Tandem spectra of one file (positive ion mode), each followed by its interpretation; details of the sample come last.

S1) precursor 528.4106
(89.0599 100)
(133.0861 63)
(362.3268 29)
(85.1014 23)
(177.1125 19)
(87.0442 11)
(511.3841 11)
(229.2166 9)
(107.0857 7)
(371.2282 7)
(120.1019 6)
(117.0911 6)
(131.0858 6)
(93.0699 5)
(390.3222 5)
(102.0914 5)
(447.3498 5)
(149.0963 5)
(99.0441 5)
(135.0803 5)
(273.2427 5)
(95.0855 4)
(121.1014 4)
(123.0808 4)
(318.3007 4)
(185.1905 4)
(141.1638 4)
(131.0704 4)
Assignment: The ion is C26H58NO9+. Estimated probability 1.00. Retention 619 s.
Assigned peaks: 511.3841 = C26H55O9+ loss of NH3; 371.2282 = C16H35O9+; 362.3268 = C20H44NO4+; 318.3007 = C18H40NO3+; 273.2427 = C16H33O3+; 229.2166 = C14H29O2+; 185.1905 = C12H25O+; 177.1125 = C8H17O4+; 149.0963 = C10H13O+; 141.1638 = C10H21+; 135.0803 = C9H11O+; 133.0861 = C6H13O3+; 131.0858 = C10H11+; 123.0808 = C8H11O+; 121.1014 = C9H13+; 117.0911 = C6H13O2+; 107.0857 = C8H11+; 99.0441 = C5H7O2+; 95.0855 = C7H11+; 93.0699 = C7H9+; 89.0599 = C4H9O2+; 87.0442 = C4H7O2+; 85.1014 = C6H13+

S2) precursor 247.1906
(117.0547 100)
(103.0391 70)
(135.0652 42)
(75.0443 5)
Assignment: Ion C13H27O4+, likely [M+H]+ of C13H26O4; structure open. Estimated probability 0.92. Retention 621 s.
Assigned peaks: 135.0652 = C5H11O4+; 117.0547 = C5H9O3+; 103.0391 = C4H7O3+; 75.0443 = C3H7O2+

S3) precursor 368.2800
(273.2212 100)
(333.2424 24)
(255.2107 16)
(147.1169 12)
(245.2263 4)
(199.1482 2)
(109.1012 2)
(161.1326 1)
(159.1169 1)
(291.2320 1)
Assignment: The ion is C21H38NO4+. Estimated probability 1.00. Retention 623 s.
Assigned peaks: 333.2424 = C21H33O3+ loss of H2O + NH3; 273.2212 = C19H29O+ loss of C2H9NO3; 255.2107 = C19H27+; 245.2263 = C18H29+; 147.1169 = C11H15+

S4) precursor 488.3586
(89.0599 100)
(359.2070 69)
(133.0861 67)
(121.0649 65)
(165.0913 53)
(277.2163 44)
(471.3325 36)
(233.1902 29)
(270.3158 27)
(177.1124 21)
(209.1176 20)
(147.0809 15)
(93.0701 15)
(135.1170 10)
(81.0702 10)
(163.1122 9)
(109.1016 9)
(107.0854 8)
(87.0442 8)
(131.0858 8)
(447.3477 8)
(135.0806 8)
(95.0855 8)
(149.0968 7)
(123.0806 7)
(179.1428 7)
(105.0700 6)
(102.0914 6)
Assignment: The ion is C26H50NO7+. Estimated probability 1.00. Retention 626 s.
Assigned peaks: 471.3325 = C26H47O7+ loss of NH3; 359.2070 = C18H31O7+; 270.3158 = C18H40N+; 233.1902 = C16H25O+; 209.1176 = C12H17O3+; 179.1428 = C12H19O+; 165.0913 = C10H13O2+; 163.1122 = C11H15O+; 149.0968 = C10H13O+; 147.0809 = C10H11O+; 135.1170 = C10H15+; 135.0806 = C9H11O+; 131.0858 = C10H11+; 123.0806 = C8H11O+; 121.0649 = C8H9O+; 109.1016 = C8H13+; 107.0854 = C8H11+; 105.0700 = C8H9+; 95.0855 = C7H11+; 93.0701 = C7H9+; 87.0442 = C4H7O2+; 81.0702 = C6H9+

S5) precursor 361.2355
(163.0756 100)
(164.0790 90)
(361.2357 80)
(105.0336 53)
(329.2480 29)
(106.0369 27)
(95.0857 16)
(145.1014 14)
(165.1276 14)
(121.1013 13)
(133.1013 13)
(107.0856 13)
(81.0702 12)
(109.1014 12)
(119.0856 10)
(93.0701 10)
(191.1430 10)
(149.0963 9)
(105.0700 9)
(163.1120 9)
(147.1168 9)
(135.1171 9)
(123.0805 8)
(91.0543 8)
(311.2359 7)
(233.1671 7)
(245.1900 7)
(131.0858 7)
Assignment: Ion C20H34NaO4+, likely [M+Na]+ of C20H34O4; structure open. Estimated probability 0.91. Retention 627 s.
Assigned peaks: 361.2357 = precursor; 245.1900 = C17H25O+; 191.1430 = C13H19O+; 165.1276 = C11H17O+; 163.1120 = C11H15O+; 163.0756 = C10H11O2+; 149.0963 = C10H13O+; 147.1168 = C11H15+; 145.1014 = C11H13+; 135.1171 = C10H15+; 133.1013 = C10H13+; 131.0858 = C10H11+; 123.0805 = C8H11O+; 121.1013 = C9H13+; 119.0856 = C9H11+; 109.1014 = C8H13+; 107.0856 = C8H11+; 105.0700 = C8H9+; 105.0336 = C7H5O+; 95.0857 = C7H11+; 93.0701 = C7H9+; 91.0543 = C7H7+; 81.0702 = C6H9+

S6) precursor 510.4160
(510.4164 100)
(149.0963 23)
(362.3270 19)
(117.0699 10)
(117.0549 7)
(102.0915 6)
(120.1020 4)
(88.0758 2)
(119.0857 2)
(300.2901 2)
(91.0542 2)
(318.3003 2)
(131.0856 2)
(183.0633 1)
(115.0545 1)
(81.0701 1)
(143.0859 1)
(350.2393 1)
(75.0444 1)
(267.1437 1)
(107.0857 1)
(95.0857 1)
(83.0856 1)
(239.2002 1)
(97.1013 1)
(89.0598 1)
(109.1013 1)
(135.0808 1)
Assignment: The ion is C30H56NO5+. Estimated probability 0.97. Retention 630 s.
Assigned peaks: 510.4164 = precursor; 362.3270 = C20H44NO4+; 318.3003 = C18H40NO3+; 300.2901 = C18H38NO2+; 239.2002 = C15H27O2+; 149.0963 = C10H13O+; 143.0859 = C11H11+; 131.0856 = C10H11+; 120.1020 = C5H14NO2+; 119.0857 = C9H11+; 117.0699 = C9H9+; 117.0549 = C5H9O3+; 115.0545 = C9H7+; 107.0857 = C8H11+; 102.0915 = C5H12NO+; 97.1013 = C7H13+; 95.0857 = C7H11+; 91.0542 = C7H7+; 88.0758 = C4H10NO+; 83.0856 = C6H11+; 81.0701 = C6H9+; 75.0444 = C3H7O2+

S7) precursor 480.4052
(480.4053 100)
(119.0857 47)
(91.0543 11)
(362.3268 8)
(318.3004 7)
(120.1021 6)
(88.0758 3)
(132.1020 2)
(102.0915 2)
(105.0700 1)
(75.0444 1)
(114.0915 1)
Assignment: The ion is C29H54NO4+. Estimated probability 0.97. Retention 632 s.
Assigned peaks: 480.4053 = precursor; 362.3268 = C20H44NO4+; 318.3004 = C18H40NO3+; 132.1020 = C6H14NO2+; 120.1021 = C5H14NO2+; 119.0857 = C9H11+; 102.0915 = C5H12NO+; 91.0543 = C7H7+; 88.0758 = C4H10NO+

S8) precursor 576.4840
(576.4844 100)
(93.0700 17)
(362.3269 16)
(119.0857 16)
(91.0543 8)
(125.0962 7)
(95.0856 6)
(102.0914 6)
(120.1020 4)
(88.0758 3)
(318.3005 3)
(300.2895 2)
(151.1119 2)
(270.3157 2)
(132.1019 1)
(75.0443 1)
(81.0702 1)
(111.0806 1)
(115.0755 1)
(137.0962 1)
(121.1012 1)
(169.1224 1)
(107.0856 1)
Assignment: Formula only (level 4): ion C32H66NO7+; adduct uncertain. Retention 633 s.
Assigned peaks: 576.4844 = precursor; 362.3269 = C20H44NO4+; 318.3005 = C18H40NO3+; 300.2895 = C18H38NO2+; 270.3157 = C18H40N+; 151.1119 = C10H15O+; 125.0962 = C8H13O+; 119.0857 = C9H11+; 115.0755 = C6H11O2+; 111.0806 = C7H11O+; 95.0856 = C7H11+; 93.0700 = C7H9+; 91.0543 = C7H7+; 81.0702 = C6H9+; 75.0443 = C3H7O2+

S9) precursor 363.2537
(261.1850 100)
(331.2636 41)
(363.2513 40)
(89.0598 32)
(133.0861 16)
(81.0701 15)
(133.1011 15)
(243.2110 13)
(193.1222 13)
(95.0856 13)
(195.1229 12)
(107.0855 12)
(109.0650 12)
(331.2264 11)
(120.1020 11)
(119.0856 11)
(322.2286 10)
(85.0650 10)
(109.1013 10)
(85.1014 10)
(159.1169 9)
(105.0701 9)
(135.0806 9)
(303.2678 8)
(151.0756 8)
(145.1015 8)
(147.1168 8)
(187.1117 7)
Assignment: The ion is C22H35O4+. Estimated probability 1.00. Retention 645 s.
Assigned peaks: 363.2513 = precursor; 331.2264 = C21H31O3+ loss of CH4O; 261.1850 = C17H25O2+; 243.2110 = C18H27+; 193.1222 = C12H17O2+; 187.1117 = C13H15O+; 159.1169 = C12H15+; 151.0756 = C9H11O2+; 147.1168 = C11H15+; 145.1015 = C11H13+; 135.0806 = C9H11O+; 133.1011 = C10H13+; 119.0856 = C9H11+; 109.1013 = C8H13+; 109.0650 = C7H9O+; 107.0855 = C8H11+; 105.0701 = C8H9+; 95.0856 = C7H11+; 85.1014 = C6H13+; 85.0650 = C5H9O+; 81.0701 = C6H9+

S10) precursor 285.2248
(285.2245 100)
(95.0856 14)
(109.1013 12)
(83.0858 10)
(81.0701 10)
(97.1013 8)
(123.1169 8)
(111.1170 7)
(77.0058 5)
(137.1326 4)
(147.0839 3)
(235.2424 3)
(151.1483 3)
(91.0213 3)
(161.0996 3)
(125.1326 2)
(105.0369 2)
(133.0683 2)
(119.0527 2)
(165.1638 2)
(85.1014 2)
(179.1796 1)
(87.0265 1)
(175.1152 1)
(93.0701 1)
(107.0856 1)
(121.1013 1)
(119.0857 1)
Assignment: Ion C17H33OS+, likely [M+H]+ of C17H32OS; structure open. Estimated probability 0.91. Retention 645 s.
Assigned peaks: 285.2245 = precursor; 235.2424 = C17H31+ loss of H2OS; 179.1796 = C13H23+; 175.1152 = C9H19OS+; 165.1638 = C12H21+; 161.0996 = C8H17OS+; 151.1483 = C11H19+; 147.0839 = C7H15OS+; 137.1326 = C10H17+; 133.0683 = C6H13OS+; 125.1326 = C9H17+; 123.1169 = C9H15+; 121.1013 = C9H13+; 119.0857 = C9H11+; 119.0527 = C5H11OS+; 111.1170 = C8H15+; 109.1013 = C8H13+; 107.0856 = C8H11+; 105.0369 = C4H9OS+; 97.1013 = C7H13+; 95.0856 = C7H11+; 93.0701 = C7H9+; 91.0213 = C3H7OS+; 87.0265 = C4H7S+; 85.1014 = C6H13+; 83.0858 = C6H11+; 81.0701 = C6H9+; 77.0058 = C2H5OS+

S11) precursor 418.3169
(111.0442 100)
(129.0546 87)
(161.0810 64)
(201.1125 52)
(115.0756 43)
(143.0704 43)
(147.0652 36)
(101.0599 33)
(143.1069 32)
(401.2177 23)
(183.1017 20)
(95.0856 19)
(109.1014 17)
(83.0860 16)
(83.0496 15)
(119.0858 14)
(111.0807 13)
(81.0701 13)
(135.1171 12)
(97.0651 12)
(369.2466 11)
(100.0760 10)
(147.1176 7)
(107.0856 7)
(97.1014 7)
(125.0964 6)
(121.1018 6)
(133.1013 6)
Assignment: Ion C22H44NO6+, likely [M+NH4]+ of C22H40O6; structure open. Likely class: Fatty Acyls. Estimated probability 0.95. Retention 665 s.
Assigned peaks: 201.1125 = C10H17O4+; 183.1017 = C10H15O3+; 161.0810 = C7H13O4+; 147.1176 = C11H15+; 147.0652 = C6H11O4+; 143.1069 = C8H15O2+; 143.0704 = C7H11O3+; 135.1171 = C10H15+; 133.1013 = C10H13+; 129.0546 = C6H9O3+; 125.0964 = C8H13O+; 121.1018 = C9H13+; 119.0858 = C9H11+; 115.0756 = C6H11O2+; 111.0807 = C7H11O+; 111.0442 = C6H7O2+; 109.1014 = C8H13+; 107.0856 = C8H11+; 101.0599 = C5H9O2+; 97.1014 = C7H13+; 97.0651 = C6H9O+; 95.0856 = C7H11+; 83.0860 = C6H11+; 83.0496 = C5H7O+; 81.0701 = C6H9+

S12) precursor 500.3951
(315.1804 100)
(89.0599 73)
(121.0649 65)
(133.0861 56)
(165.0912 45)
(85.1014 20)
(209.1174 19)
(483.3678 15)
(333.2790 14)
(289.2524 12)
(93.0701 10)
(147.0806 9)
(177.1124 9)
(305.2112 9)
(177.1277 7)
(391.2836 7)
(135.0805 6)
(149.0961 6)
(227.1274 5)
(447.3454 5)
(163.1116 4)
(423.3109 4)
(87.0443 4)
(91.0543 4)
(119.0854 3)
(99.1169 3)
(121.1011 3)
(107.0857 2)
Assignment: The ion is C28H54NO6+. Likely class: Benzene and substituted derivatives. Estimated probability 0.96. Retention 670 s.
Assigned peaks: 483.3678 = C28H51O6+ loss of NH3; 315.1804 = C16H27O6+; 227.1274 = C12H19O4+; 209.1174 = C12H17O3+; 177.1277 = C12H17O+; 165.0912 = C10H13O2+; 149.0961 = C10H13O+; 147.0806 = C10H11O+; 135.0805 = C9H11O+; 121.0649 = C8H9O+; 93.0701 = C7H9+; 85.1014 = C6H13+

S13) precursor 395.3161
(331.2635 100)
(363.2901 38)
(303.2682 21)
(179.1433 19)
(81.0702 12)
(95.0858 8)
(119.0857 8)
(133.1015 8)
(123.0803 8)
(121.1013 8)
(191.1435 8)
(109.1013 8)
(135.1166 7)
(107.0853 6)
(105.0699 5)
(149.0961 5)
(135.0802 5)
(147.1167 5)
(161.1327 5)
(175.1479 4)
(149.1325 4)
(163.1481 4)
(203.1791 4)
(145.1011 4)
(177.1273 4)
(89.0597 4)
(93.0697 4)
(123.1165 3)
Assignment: The ion is C24H43O4+. Estimated probability 1.00. Retention 673 s.
Assigned peaks: 363.2901 = C23H39O3+ loss of CH4O; 331.2635 = C22H35O2+ loss of C2H8O2; 303.2682 = C21H35O+ loss of C3H8O3; 191.1435 = C13H19O+; 179.1433 = C12H19O+; 175.1479 = C13H19+; 163.1481 = C12H19+; 161.1327 = C12H17+; 149.1325 = C11H17+; 149.0961 = C10H13O+; 147.1167 = C11H15+; 135.1166 = C10H15+; 135.0802 = C9H11O+; 133.1015 = C10H13+; 123.0803 = C8H11O+; 121.1013 = C9H13+; 119.0857 = C9H11+; 109.1013 = C8H13+; 107.0853 = C8H11+; 105.0699 = C8H9+; 95.0858 = C7H11+; 81.0702 = C6H9+

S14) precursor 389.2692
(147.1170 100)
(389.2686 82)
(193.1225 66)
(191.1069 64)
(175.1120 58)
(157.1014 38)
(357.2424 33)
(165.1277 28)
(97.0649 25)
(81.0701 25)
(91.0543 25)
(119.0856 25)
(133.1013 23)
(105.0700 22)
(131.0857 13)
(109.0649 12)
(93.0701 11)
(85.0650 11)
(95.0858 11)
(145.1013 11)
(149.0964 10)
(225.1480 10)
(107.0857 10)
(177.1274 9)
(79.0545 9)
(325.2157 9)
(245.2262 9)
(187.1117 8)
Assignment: The ion is C24H37O4+. Estimated probability 0.96. Retention 674 s.
Assigned peaks: 389.2686 = precursor; 357.2424 = C23H33O3+ loss of CH4O; 325.2157 = C22H29O2+ loss of C2H8O2; 245.2262 = C18H29+; 225.1480 = C13H21O3+; 193.1225 = C12H17O2+; 191.1069 = C12H15O2+; 187.1117 = C13H15O+; 177.1274 = C12H17O+; 175.1120 = C12H15O+; 165.1277 = C11H17O+; 157.1014 = C12H13+; 149.0964 = C10H13O+; 147.1170 = C11H15+; 145.1013 = C11H13+; 133.1013 = C10H13+; 131.0857 = C10H11+; 119.0856 = C9H11+; 109.0649 = C7H9O+; 107.0857 = C8H11+; 105.0700 = C8H9+; 97.0649 = C6H9O+; 95.0858 = C7H11+; 93.0701 = C7H9+; 91.0543 = C7H7+; 85.0650 = C5H9O+; 81.0701 = C6H9+; 79.0545 = C6H7+

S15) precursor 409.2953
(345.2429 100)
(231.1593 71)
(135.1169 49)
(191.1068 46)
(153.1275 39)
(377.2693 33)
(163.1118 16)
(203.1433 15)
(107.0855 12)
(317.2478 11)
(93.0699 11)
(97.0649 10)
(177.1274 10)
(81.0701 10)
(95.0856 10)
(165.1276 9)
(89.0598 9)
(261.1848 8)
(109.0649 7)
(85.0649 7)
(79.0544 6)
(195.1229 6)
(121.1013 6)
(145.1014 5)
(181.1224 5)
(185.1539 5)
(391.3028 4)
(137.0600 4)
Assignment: Ion C24H41O5+, likely [M+H]+ of C24H40O5; structure open. Estimated probability 0.90. Retention 676 s.
Assigned peaks: 377.2693 = C23H37O4+ loss of CH4O; 345.2429 = C22H33O3+ loss of C2H8O2; 317.2478 = C21H33O2+ loss of C3H8O3; 261.1848 = C17H25O2+; 231.1593 = C12H23O4+; 203.1433 = C14H19O+; 195.1229 = C8H19O5+; 191.1068 = C12H15O2+; 185.1539 = C11H21O2+; 181.1224 = C11H17O2+; 177.1274 = C12H17O+; 165.1276 = C11H17O+; 163.1118 = C11H15O+; 153.1275 = C10H17O+; 145.1014 = C11H13+; 135.1169 = C10H15+; 121.1013 = C9H13+; 109.0649 = C7H9O+; 107.0855 = C8H11+; 97.0649 = C6H9O+; 95.0856 = C7H11+; 93.0699 = C7H9+; 85.0649 = C5H9O+; 81.0701 = C6H9+; 79.0544 = C6H7+

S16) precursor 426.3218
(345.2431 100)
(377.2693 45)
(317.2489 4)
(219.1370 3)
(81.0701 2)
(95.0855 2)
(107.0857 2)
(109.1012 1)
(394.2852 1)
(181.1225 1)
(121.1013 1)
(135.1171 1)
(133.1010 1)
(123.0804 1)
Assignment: The ion is C24H44NO5+. Estimated probability 0.99. Retention 681 s.
Assigned peaks: 377.2693 = C23H37O4+ loss of CH7NO; 345.2431 = C22H33O3+ loss of C2H11NO2; 317.2489 = C21H33O2+

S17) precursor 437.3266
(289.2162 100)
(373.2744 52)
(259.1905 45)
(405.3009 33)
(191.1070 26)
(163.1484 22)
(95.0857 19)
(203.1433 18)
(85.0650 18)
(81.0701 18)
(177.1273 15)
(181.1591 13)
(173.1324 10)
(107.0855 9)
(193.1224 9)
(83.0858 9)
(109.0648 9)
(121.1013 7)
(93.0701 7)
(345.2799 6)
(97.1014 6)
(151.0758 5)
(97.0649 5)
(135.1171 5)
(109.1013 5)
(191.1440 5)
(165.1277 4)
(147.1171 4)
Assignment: Best ion formula, uncertain: C26H45O5+. Estimated probability 0.89. Retention 697 s.
Assigned peaks: 405.3009 = C25H41O4+ loss of CH4O; 373.2744 = C24H37O3+ loss of C2H8O2; 345.2799 = C23H37O2+ loss of C3H8O3; 289.2162 = C19H29O2+; 259.1905 = C14H27O4+; 203.1433 = C14H19O+; 193.1224 = C12H17O2+; 191.1440 = C13H19O+; 191.1070 = C12H15O2+; 181.1591 = C12H21O+; 177.1273 = C12H17O+; 173.1324 = C13H17+; 165.1277 = C11H17O+; 163.1484 = C12H19+; 151.0758 = C9H11O2+; 135.1171 = C10H15+; 121.1013 = C9H13+; 109.1013 = C8H13+; 109.0648 = C7H9O+; 107.0855 = C8H11+; 97.1014 = C7H13+; 97.0649 = C6H9O+; 95.0857 = C7H11+; 93.0701 = C7H9+; 85.0650 = C5H9O+; 83.0858 = C6H11+; 81.0701 = C6H9+

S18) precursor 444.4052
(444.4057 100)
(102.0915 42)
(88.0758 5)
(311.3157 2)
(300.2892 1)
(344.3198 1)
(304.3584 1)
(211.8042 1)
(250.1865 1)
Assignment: The ion is C26H54NO4+. Estimated probability 0.95. Retention 726 s.
Assigned peaks: 444.4057 = precursor; 102.0915 = C5H12NO+; 88.0758 = C4H10NO+
Possible structures for C26H54NO4 [M]+ (probability): CCCCCCCCCCCCCC(=O)OC(CC(C)(C)C)C[N+](C)(CCO)CCO: 10%; other: 90%

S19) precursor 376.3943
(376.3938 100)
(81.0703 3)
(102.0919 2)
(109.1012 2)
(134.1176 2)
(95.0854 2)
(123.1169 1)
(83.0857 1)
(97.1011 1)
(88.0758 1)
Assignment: The ion is C26H50N+. Estimated probability 1.00. Retention 730 s.
Assigned peaks: 376.3938 = precursor; 123.1169 = C9H15+; 109.1012 = C8H13+; 97.1011 = C7H13+; 95.0854 = C7H11+; 83.0857 = C6H11+; 81.0703 = C6H9+

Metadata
Source given for the study: environmental samples
Acquired on: Q Exactive
Sample: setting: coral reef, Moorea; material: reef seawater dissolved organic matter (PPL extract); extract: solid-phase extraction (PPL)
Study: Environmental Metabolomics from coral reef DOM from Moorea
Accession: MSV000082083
